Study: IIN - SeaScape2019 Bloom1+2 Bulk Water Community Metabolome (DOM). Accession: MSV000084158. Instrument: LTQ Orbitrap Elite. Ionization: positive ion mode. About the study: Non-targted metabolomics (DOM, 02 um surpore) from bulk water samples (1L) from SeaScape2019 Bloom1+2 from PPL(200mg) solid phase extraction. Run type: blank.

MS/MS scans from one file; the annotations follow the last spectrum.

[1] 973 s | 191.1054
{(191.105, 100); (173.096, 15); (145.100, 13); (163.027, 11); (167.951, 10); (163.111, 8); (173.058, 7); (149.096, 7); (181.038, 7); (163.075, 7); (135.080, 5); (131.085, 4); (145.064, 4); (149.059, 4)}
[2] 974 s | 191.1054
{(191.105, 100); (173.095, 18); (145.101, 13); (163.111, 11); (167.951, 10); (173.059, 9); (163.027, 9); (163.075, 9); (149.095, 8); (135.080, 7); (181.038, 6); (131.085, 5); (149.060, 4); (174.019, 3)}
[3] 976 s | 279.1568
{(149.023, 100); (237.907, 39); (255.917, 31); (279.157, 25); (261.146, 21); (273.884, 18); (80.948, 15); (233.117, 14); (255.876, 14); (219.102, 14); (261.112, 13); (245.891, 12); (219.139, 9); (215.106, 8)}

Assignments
1 (191.1054): The ion is C12H15O2+.
Peak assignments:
- m/z 191.105 precursor
- m/z 173.096 C12H13O+ (H2O lost)
- m/z 163.111 C11H15O+ (CO lost)
- m/z 163.075 C10H11O2+ (C2H4 lost)
- m/z 149.096 C10H13O+ (C2H2O lost)
- m/z 149.059 C9H9O2+ (C3H6 lost)
- m/z 145.100 C11H13+ (CH2O2 lost)
- m/z 145.064 C10H9O+ (C2H6O lost)
- m/z 135.080 C9H11O+ (C3H4O lost)
- m/z 131.085 C10H11+ (C2H4O2 lost)
2 (191.1054): The ion is C12H15O2+.
Peak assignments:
- m/z 191.105 precursor
- m/z 173.095 C12H13O+ (H2O lost)
- m/z 163.111 C11H15O+ (CO lost)
- m/z 163.075 C10H11O2+ (C2H4 lost)
- m/z 149.095 C10H13O+ (C2H2O lost)
- m/z 149.060 C9H9O2+ (C3H6 lost)
- m/z 145.101 C11H13+ (CH2O2 lost)
- m/z 135.080 C9H11O+ (C3H4O lost)
- m/z 131.085 C10H11+ (C2H4O2 lost)
3 (279.1568): The ion is C16H23O4+. Likely class: Benzene and substituted derivatives.
Possible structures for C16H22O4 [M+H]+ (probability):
- Dibutyl phthalate, CCCCOC(=O)c1ccccc1C(=O)OCCCC: 0.25
- Octyl hydrogen phthalate, CCCCCCCCOC(=O)c1ccccc1C(=O)O: 0.05
- Diisobutyl phthalate, CC(C)COC(=O)c1ccccc1C(=O)OCC(C)C: 0.04
- Butyl isobutyl phthalate, CCCCOC(=O)c1ccccc1C(=O)OCC(C)C: 0.04
- something else: 0.62
Peak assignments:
- m/z 279.157 precursor
- m/z 261.146 C16H21O3+ (H2O lost)
- m/z 233.117 C14H17O3+ (C2H6O lost)
- m/z 219.102 C13H15O3+ (C3H8O lost)
- m/z 215.106 C14H15O2+ (C2H8O2 lost)
- m/z 149.023 C8H5O3+
